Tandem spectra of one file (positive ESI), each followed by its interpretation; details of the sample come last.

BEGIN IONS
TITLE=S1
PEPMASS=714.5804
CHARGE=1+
250.2513 6 C17H32N+
252.2711 4
264.2683 30 C18H34N+
282.2791 3
326.2794 4
327.2802 3
338.2765 4
389.2524 4 C20H37O7+
504.5143 5 C34H66NO+
516.5103 15 C35H66NO+ loss of C6H14O7
518.5164 4
534.5205 45 C35H68NO2+ loss of C6H12O6
552.5229 7
573.5180 4
599.4943 5
696.5715 100 C41H78NO7+ loss of H2O
714.5811 20 C41H80NO8+ (precursor)
END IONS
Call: Lipid: HexCer 18:1;O2/17:0 (C41H79NO8, [M+H]+). RT = 6.5 min

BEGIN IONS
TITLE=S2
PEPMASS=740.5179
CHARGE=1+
313.2736 14 C19H37O3+
599.4987 100
740.5166 35 C41H75NO8P+ (precursor)
END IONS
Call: phosphatidylethanolamine; PE 36:4; C41H74NO8P; [M+H]+. RT = 6.4 min

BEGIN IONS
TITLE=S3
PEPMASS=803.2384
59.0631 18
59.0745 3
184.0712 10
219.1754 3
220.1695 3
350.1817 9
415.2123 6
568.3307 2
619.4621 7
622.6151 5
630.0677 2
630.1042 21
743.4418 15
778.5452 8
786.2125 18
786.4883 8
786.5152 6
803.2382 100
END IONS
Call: No confident match or formula. RT = 5.4 min

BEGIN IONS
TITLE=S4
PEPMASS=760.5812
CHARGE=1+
86.0986 2
125.0004 4 C2H6O4P+
184.0735 43 C5H15NO4P+
184.8502 2
184.9624 3
185.0686 3
185.1686 2
496.3363 3 C24H51NO7P+
504.3406 2
522.3492 1
577.5131 2
758.1386 10
760.5764 100 C42H83NO8P+ (precursor)
END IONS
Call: PC 34:1, C42H82NO8P, [M+H]+; phosphatidylcholine by its class-specific fragments. RT = 6.6 min

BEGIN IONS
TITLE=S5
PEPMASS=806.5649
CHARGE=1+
86.0982 1
125.0001 3 C2H6O4P+
184.0729 26 C5H15NO4P+
184.8499 1
184.8643 1
184.9616 2
185.0681 2
185.1683 1
478.3239 1
496.3362 2 C24H51NO7P+
550.3259 1 C30H49NO6P+
623.4965 1
803.9742 7
806.5596 100 C46H81NO8P+ (precursor)
END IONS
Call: PC 38:6, C46H80NO8P, [M+H]+; phosphatidylcholine by its class-specific fragments. RT = 6.1 min

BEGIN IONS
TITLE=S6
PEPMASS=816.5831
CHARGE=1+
184.0731 21 C5H15NO4P+
627.5289 2
631.5524 1
674.5187 2
675.5193 12
758.5637 26
806.5579 2
807.5671 4
808.5696 4
809.5737 1
816.5831 100 C48H83NO7P+ (precursor)
END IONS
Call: [M+H]+ of PC O-40:8, C48H82NO7P (rule-based lipid annotation). RT = 6.1 min

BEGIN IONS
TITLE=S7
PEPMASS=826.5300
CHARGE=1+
599.5108 1
621.4955 2
643.4633 17
693.4427 1
729.6138 1
739.4209 1
746.6147 1
752.5027 1
767.4585 17 C43H69NaO8P+ loss of C3H9N
768.5657 1
808.5823 3
809.1767 1
826.5289 100 C46H78NNaO8P+ (precursor)
END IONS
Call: Likely formula C46H78NO8P ([M+Na]+, ion C46H78NNaO8P+). Likely class: Glycerophospholipids. (p = 0.97). RT = 5.6 min

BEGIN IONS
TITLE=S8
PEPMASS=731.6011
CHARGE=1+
86.0978 3
125.0000 6 C2H6O4P+
184.0729 90 C5H15NO4P+
713.5909 12 C41H82N2O5P+ loss of H2O
729.2509 6
731.5994 100 C41H84N2O6P+ (precursor)
END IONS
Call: SM 36:1;O2, C41H83N2O6P, [M+H]+; sphingomyelin by its class-specific fragments. RT = 6.5 min

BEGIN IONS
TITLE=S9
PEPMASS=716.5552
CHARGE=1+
184.0724 21 C5H15NO4P+
237.0811 3
264.2674 4 C18H34N+
267.0004 2
281.0521 2
341.0156 5
355.0707 11
371.1033 7
429.0867 10
445.1162 5
506.4864 2
518.4906 6 C34H64NO2+ loss of C6H15O5P
536.4991 7
575.4910 8
667.1686 4
681.1852 3
698.5500 19 C40H77NO6P+ loss of H2O
716.5500 100 C40H79NO7P+ (precursor)
END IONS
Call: [M+H]+ of PC O-32:2, C40H78NO7P (rule-based lipid annotation). RT = 6.0 min

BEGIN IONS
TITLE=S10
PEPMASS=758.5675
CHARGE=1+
86.0984 2
125.0004 4 C2H6O4P+
184.0730 43 C5H15NO4P+
184.8496 2
184.8645 2
184.9619 3
185.0678 3
185.1686 2
496.3362 3 C24H51NO7P+
502.3260 1
575.4958 2
756.1302 9
758.5599 100 C42H81NO8P+ (precursor)
END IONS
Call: Level 3: PC 34:2 | C42H80NO8P | [M+H]+. RT = 6.2 min

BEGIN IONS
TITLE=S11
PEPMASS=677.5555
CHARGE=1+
184.0729 38 C5H15NO4P+
283.0444 2
341.0279 2
342.0111 3
402.9889 4
420.9823 2
478.0004 5
491.0463 3
492.0184 2
492.0518 10
565.0531 2
566.0778 8
570.0977 5
581.0776 6
582.0925 2
582.1141 2
617.1820 7
677.5578 100 C37H78N2O6P+ (precursor)
END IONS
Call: Fragments are those of a sphingomyelin. Mass fits SM 32:0;O2, C37H77N2O6P, as [M+H]+. Only the total of carbons and double bonds is known. RT = 5.5 min

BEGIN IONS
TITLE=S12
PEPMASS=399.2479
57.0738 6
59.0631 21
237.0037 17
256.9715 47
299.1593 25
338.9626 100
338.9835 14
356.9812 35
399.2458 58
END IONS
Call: Unassigned. RT = 5.3 min

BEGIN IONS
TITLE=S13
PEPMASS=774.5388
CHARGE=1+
292.2990 2
385.2724 70
390.2751 34 C20H41NO4P+
508.2785 5 C27H43NO6P+
633.5199 22
756.5272 3 C45H75NO6P+ loss of H2O
774.5366 100 C45H77NO7P+ (precursor)
END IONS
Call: Likely formula C45H76NO7P ([M+H]+, ion C45H77NO7P+). Likely class: Glycerophospholipids. (p = 1.00). RT = 6.7 min

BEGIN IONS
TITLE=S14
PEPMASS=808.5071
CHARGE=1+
184.0717 7
339.2871 7 C21H39O3+
623.4976 100
649.5086 3
808.5080 85 C44H75NO10P+ (precursor)
END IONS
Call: phosphatidylserine; PS 38:6; C44H74NO10P; [M+H]+. Sum composition; the individual chains are not resolved. RT = 5.2 min

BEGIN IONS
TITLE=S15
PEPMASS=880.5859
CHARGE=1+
603.5291 100
695.4929 4
822.5978 5
863.5576 18 C45H84O13P+ loss of NH3
880.5800 20 C45H87NO13P+ (precursor)
END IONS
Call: Fragments are those of a phosphatidylinositol. Mass fits PI 36:2, C45H83O13P, as [M+NH4]+. RT = 6.1 min

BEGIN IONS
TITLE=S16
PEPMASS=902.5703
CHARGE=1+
339.2881 6 C21H39O3+
625.5157 100
885.5434 17 C47H82O13P+ loss of NH3
902.5588 35
END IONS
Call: Lipid: PI 38:5 (C47H81O13P, [M+NH4]+). RT = 5.5 min

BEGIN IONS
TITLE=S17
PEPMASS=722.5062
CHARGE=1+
266.2841 3 C18H36N+
279.2671 3 C19H35O+
359.2568 52 C23H35O3+
364.2597 29 C18H39NO4P+
482.2653 4 C25H41NO6P+
581.4883 19
704.4948 2
722.5073 100 C41H73NO7P+ (precursor)
END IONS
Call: Likely formula C41H72NO7P ([M+H]+, ion C41H73NO7P+). Likely class: Glycerophospholipids. (p = 0.99). RT = 6.3 min

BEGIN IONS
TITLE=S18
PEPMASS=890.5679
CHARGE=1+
184.0732 9 C5H15NO4P+
327.2889 5 C20H39O3+
612.5425 4
613.5172 93 C40H69O4+
831.5727 15 C45H84O11P+ loss of CHNO2
832.5712 100
873.5544 15 C46H82O13P+ loss of NH3
END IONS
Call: Ion formula C46H85NO13P+; adduct and structure open. Likely class: Glycerophospholipids. (p = 0.98). RT = 5.8 min

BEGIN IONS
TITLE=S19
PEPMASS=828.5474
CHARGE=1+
146.9807 1
623.5029 2
645.4808 15
769.4737 19 C43H71NaO8P+ loss of C3H9N
806.5651 1
807.5613 1
828.5459 100 C46H80NNaO8P+ (precursor)
END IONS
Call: Likely formula C46H80NO8P ([M+Na]+, ion C46H80NNaO8P+). Likely class: Glycerophospholipids. (p = 0.92). RT = 6.1 min

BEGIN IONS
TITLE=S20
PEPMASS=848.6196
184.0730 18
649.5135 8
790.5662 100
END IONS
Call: Unassigned. RT = 6.4 min

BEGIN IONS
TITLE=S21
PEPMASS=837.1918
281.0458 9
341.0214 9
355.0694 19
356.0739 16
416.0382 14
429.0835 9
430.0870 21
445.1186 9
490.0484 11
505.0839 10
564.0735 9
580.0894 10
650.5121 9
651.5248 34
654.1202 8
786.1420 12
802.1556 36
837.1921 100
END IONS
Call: Not annotated. RT = 5.5 min

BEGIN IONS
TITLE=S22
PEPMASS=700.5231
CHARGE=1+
292.2986 3
311.2573 72 C19H35O3+
339.2883 6 C21H39O3+
362.2426 2
390.2753 37 C20H41NO4P+
434.2664 5 C21H41NO6P+
559.5045 25 C37H67O3+ loss of C2H8NO4P
700.5250 100 C39H75NO7P+ (precursor)
END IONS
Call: Likely formula C39H74NO7P ([M+H]+, ion C39H75NO7P+). Likely class: Glycerophospholipids. (p = 1.00). RT = 6.7 min

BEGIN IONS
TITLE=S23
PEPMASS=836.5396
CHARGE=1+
355.0710 9 C19H16O5P+
371.0995 5
429.0843 5
563.0732 5
579.0961 4
651.5303 100
695.4972 6 C40H72O7P+ loss of C6H7NO3
801.1499 7
836.5347 83 C46H79NO10P+ (precursor)
END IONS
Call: Lipid: PS 40:6 (C46H78NO10P, [M+H]+). RT = 5.6 min

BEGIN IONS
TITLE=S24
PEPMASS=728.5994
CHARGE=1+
252.2670 6 C17H34N+
264.2672 39 C18H34N+
282.2781 7 C18H36NO+
518.5270 5 C35H68NO+
530.5266 26 C36H68NO+ loss of C6H14O7
532.5417 5 C36H70NO+ loss of C6H12O7
548.5362 72 C36H70NO2+ loss of C6H12O6
566.5484 10 C36H72NO3+ loss of C6H10O5
587.5273 3
710.5870 100 C42H80NO7+ loss of H2O
728.5953 27 C42H82NO8+ (precursor)
END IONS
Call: Fragments are those of a hexosylceramide. Mass fits HexCer 18:1;O2/18:0, C42H81NO8, as [M+H]+. RT = 6.8 min

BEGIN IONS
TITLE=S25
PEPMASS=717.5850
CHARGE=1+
184.0731 55 C5H15NO4P+
699.5770 13 C40H80N2O5P+ loss of H2O
717.5851 100 C40H82N2O6P+ (precursor)
END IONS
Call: Fragments are those of a sphingomyelin. Mass fits SM 35:1;O2, C40H81N2O6P, as [M+H]+. RT = 5.7 min

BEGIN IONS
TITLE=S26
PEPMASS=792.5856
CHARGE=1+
86.0989 1
125.0005 3 C2H6O4P+
184.0735 33 C5H15NO4P+
184.8501 1
184.9626 2
185.0686 1
185.1686 1
482.3585 2
605.5459 2
606.5484 4 C38H72NO4+ loss of C8H11O3P
607.5523 15
651.5231 2
734.5623 2
790.0397 7
792.5803 100 C46H83NO7P+ (precursor)
END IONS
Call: ether phosphatidylcholine; PC O-38:6; C46H82NO7P; [M+H]+. RT = 6.5 min

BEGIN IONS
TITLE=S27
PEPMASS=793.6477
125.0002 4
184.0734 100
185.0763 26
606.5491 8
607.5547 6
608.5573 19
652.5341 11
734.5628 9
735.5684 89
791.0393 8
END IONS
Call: Not annotated. RT = 6.5 min

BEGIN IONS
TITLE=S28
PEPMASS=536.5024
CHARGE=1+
250.2545 10 C17H32N+
262.2528 93 C18H32N+
280.2635 16 C18H34NO+
281.0579 4
488.4827 5 C33H62NO+ loss of CH4O2
500.4783 8 C34H62NO+ loss of 2 H2O
518.4915 100 C34H64NO2+ loss of H2O
536.5046 20 C34H66NO3+ (precursor)
END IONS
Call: Likely formula C34H65NO3 ([M+H]+, ion C34H66NO3+). Likely class: Sphingolipids. (p = 1.00). RT = 6.5 min

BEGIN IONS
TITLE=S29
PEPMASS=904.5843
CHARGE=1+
341.3045 6 C21H41O3+
627.5310 100
887.5600 17 C47H84O13P+ loss of NH3
904.5852 12 C47H87NO13P+ (precursor)
END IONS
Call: Likely formula C47H83O13P ([M+NH4]+, ion C47H87NO13P+). Likely class: Glycerophospholipids. (p = 0.99). RT = 6.0 min

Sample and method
Sample: run type: pooled QC; method: positive ion mode
Study: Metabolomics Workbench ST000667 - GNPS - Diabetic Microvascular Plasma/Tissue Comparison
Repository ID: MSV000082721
